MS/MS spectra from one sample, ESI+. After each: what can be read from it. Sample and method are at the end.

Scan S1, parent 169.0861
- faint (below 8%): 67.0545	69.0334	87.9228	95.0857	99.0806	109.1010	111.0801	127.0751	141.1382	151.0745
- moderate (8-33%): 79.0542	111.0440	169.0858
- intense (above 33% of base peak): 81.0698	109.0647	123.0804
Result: Ion formula C9H13O3+; adduct and structure open. Observed at 264 s.
Fragment ions: 69.0334 C4H5O+; 79.0542 C6H7+ (C3H6O3 lost); 81.0698 C6H9+ (C3H4O3 lost); 95.0857 C7H11+ (C2H2O3 lost); 109.0647 C7H9O+ (C2H4O2 lost); 111.0440 C6H7O2+ (C3H6O lost); 111.0801 C7H11O+ (C2H2O2 lost); 123.0804 C8H11O+ (CH2O2 lost); 127.0751 C7H11O2+ (C2H2O lost); 169.0858 precursor

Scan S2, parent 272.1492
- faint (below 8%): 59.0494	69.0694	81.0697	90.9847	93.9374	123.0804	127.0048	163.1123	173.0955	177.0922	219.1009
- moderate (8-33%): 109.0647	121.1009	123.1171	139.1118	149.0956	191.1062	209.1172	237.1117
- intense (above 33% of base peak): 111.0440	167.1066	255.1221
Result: C13H22NO5+; most likely C13H18O5 as [M+NH4]+. No structure assigned. Observed at 265 s.
Fragment ions: 59.0494 C3H7O+; 81.0697 C6H9+; 109.0647 C7H9O+; 111.0440 C6H7O2+; 121.1009 C9H13+; 123.0804 C8H11O+; 123.1171 C9H15+; 139.1118 C9H15O+; 149.0956 C10H13O+; 163.1123 C11H15O+; 167.1066 C10H15O2+; 173.0955 C12H13O+ (CH9NO4 lost); 191.1062 C12H15O2+ (CH7NO3 lost); 209.1172 C12H17O3+ (CH5NO2 lost); 219.1009 C13H15O3+ (2 H2O + NH3 lost); 237.1117 C13H17O4+ (H2O + NH3 lost); 255.1221 C13H19O5+ (NH3 lost)

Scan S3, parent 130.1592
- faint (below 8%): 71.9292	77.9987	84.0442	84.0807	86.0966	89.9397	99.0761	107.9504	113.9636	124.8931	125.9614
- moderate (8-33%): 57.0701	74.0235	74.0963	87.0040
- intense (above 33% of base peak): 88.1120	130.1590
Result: Ion formula C8H20N+; adduct and structure open. Class: Organonitrogen compounds. Observed at 265 s.
Fragment ions: 57.0701 C4H9+ (C4H11N lost); 74.0963 C4H12N+ (C4H8 lost); 86.0966 C5H12N+ (C3H8 lost); 88.1120 C5H14N+ (C3H6 lost); 130.1590 precursor

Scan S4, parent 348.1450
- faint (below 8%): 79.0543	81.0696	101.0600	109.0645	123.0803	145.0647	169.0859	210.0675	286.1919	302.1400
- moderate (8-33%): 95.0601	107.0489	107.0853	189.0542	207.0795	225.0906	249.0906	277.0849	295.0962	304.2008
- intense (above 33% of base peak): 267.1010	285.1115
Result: Tentative composition C18H22NO6+. Observed at 266 s.
Fragment ions: 79.0543 C6H7+; 81.0696 C6H9+; 101.0600 C5H9O2+; 107.0489 C7H7O+; 107.0853 C8H11+; 109.0645 C7H9O+; 123.0803 C8H11O+; 145.0647 C10H9O+; 169.0859 C9H13O3+; 189.0542 C11H9O3+; 207.0795 C15H11O+; 225.0906 C15H13O2+; 249.0906 C17H13O2+ (CH9NO4 lost); 267.1010 C17H15O3+ (CH7NO3 lost); 277.0849 C18H13O3+ (H9NO3 lost); 285.1115 C17H17O4+ (CH5NO2 lost); 295.0962 C18H15O4+ (2 H2O + NH3 lost)

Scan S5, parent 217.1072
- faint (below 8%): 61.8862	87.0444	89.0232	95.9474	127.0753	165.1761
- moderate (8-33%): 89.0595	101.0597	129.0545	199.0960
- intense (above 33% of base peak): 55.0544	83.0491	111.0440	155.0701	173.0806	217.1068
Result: Ion formula C10H17O5+; adduct and structure open. Observed at 271 s.
Fragment ions: 55.0544 C4H7+; 83.0491 C5H7O+; 87.0444 C4H7O2+; 89.0232 C3H5O3+; 89.0595 C4H9O2+; 101.0597 C5H9O2+; 111.0440 C6H7O2+; 127.0753 C7H11O2+ (C3H6O3 lost); 129.0545 C6H9O3+ (C4H8O2 lost); 155.0701 C8H11O3+ (C2H6O2 lost); 173.0806 C8H13O4+ (C2H4O lost); 199.0960 C10H15O4+ (H2O lost); 217.1068 precursor

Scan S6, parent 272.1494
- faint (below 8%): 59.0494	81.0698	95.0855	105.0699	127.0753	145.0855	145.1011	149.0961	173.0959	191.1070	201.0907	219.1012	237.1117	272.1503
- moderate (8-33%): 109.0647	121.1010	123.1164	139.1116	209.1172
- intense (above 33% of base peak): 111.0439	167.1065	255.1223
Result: C13H22NO5+; most likely C13H18O5 as [M+NH4]+. No structure assigned. Observed at 272 s.
Fragment ions: 81.0698 C6H9+; 109.0647 C7H9O+; 111.0439 C6H7O2+; 121.1010 C9H13+; 123.1164 C9H15+; 139.1116 C9H15O+; 149.0961 C10H13O+; 167.1065 C10H15O2+; 173.0959 C12H13O+ (CH9NO4 lost); 209.1172 C12H17O3+ (CH5NO2 lost); 219.1012 C13H15O3+ (2 H2O + NH3 lost); 237.1117 C13H17O4+ (H2O + NH3 lost); 255.1223 C13H19O5+ (NH3 lost); 272.1503 precursor

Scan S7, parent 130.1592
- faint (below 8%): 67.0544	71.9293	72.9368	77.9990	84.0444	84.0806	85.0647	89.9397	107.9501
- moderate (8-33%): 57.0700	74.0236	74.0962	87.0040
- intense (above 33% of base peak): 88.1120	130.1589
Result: Ion formula C8H20N+; adduct and structure open. Class: Organonitrogen compounds. Observed at 273 s.
Fragment ions: 57.0700 C4H9+ (C4H11N lost); 74.0962 C4H12N+ (C4H8 lost); 88.1120 C5H14N+ (C3H6 lost); 130.1589 precursor

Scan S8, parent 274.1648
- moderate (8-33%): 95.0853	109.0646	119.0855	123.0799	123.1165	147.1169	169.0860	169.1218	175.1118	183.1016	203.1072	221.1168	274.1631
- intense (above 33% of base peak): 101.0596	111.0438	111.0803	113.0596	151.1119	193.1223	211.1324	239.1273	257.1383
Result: C13H24NO5+; most likely C13H20O5 as [M+NH4]+. No structure assigned. Observed at 275 s.
Possible structures for C13H20O5 [M+NH4]+ (probability): CC1CC(C)(C2OC(=O)C(C)C(O)C2C)OC1=O 0.37; CC(=O)C1(C)CC2(O)CC(C)(C(C)=O)OC2(C)O1 0.08; other 0.55
Fragment ions: 95.0853 C7H11+; 101.0596 C5H9O2+; 109.0646 C7H9O+; 111.0438 C6H7O2+; 111.0803 C7H11O+; 113.0596 C6H9O2+; 119.0855 C9H11+; 123.0799 C8H11O+; 123.1165 C9H15+; 147.1169 C11H15+; 151.1119 C10H15O+; 169.0860 C9H13O3+; 169.1218 C10H17O2+; 175.1118 C12H15O+ (CH9NO4 lost); 183.1016 C10H15O3+ (C3H9NO2 lost); 193.1223 C12H17O2+ (CH7NO3 lost); 203.1072 C13H15O2+ (H9NO3 lost); 211.1324 C12H19O3+ (CH5NO2 lost); 221.1168 C13H17O3+ (2 H2O + NH3 lost); 239.1273 C13H19O4+ (H2O + NH3 lost); 257.1383 C13H21O5+ (NH3 lost); 274.1631 precursor

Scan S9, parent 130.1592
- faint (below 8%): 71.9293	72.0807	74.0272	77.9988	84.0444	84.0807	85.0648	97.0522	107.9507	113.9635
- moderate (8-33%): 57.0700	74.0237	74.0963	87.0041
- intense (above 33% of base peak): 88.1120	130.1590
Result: Ion formula C8H20N+; adduct and structure open. Observed at 278 s.
Fragment ions: 57.0700 C4H9+ (C4H11N lost); 74.0963 C4H12N+ (C4H8 lost); 88.1120 C5H14N+ (C3H6 lost); 130.1590 precursor

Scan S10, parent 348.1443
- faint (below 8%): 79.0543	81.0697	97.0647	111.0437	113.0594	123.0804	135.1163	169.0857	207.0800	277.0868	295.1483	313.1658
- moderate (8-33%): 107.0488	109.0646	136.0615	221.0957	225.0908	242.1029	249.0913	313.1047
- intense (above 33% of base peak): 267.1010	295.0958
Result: C18H22NO6+; most likely C18H18O6 as [M+NH4]+. No structure assigned. Observed at 278 s.
Possible structures for C18H18O6 [M+NH4]+ (probability): O=C(O)CCc1ccc(O)c(-c2cc(CCC(=O)O)ccc2O)c1 0.09; 2,2-bis(3-hydroxyphenyl)hexanedioic acid, O=C(O)CCCC(C(=O)O)(c1cccc(O)c1)c1cccc(O)c1 0.04; O=C(O)CCc1cccc(O)c1-c1c(O)cccc1CCC(=O)O (in silico) 0.03; other 0.84
Fragment ions: 79.0543 C6H7+; 81.0697 C6H9+; 97.0647 C6H9O+; 107.0488 C7H7O+; 109.0646 C7H9O+; 111.0437 C6H7O2+; 113.0594 C6H9O2+; 123.0804 C8H11O+; 169.0857 C9H13O3+; 207.0800 C15H11O+; 221.0957 C16H13O+; 225.0908 C15H13O2+; 242.1029 C11H16NO5+; 249.0913 C17H13O2+ (CH9NO4 lost); 267.1010 C17H15O3+ (CH7NO3 lost); 277.0868 C18H13O3+ (H9NO3 lost); 295.0958 C18H15O4+ (2 H2O + NH3 lost)

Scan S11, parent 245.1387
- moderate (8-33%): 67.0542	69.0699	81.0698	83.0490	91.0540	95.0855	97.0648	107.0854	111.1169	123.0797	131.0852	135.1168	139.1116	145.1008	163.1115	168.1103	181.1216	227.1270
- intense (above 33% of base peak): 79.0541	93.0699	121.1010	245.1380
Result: Ion formula C12H21O5+; adduct and structure open. Observed at 282 s.
Fragment ions: 67.0542 C5H7+; 69.0699 C5H9+; 79.0541 C6H7+; 81.0698 C6H9+; 83.0490 C5H7O+; 91.0540 C7H7+; 93.0699 C7H9+; 95.0855 C7H11+; 97.0648 C6H9O+; 107.0854 C8H11+; 111.1169 C8H15+; 121.1010 C9H13+; 123.0797 C8H11O+; 131.0852 C10H11+; 135.1168 C10H15+; 139.1116 C9H15O+; 145.1008 C11H13+; 163.1115 C11H15O+ (CH6O4 lost); 181.1216 C11H17O2+ (CH2O2 + H2O lost); 227.1270 C12H19O4+ (H2O lost); 245.1380 precursor

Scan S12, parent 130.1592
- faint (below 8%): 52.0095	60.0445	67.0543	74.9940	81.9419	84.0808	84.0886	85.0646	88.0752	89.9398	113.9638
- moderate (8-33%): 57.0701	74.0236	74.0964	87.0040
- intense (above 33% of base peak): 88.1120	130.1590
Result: Ion formula C8H20N+; adduct and structure open. Observed at 282 s.
Fragment ions: 57.0701 C4H9+ (C4H11N lost); 74.0964 C4H12N+ (C4H8 lost); 88.1120 C5H14N+ (C3H6 lost); 130.1590 precursor

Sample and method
Organism or sample type: Mus musculus
Acquired on: Q Exactive
Study: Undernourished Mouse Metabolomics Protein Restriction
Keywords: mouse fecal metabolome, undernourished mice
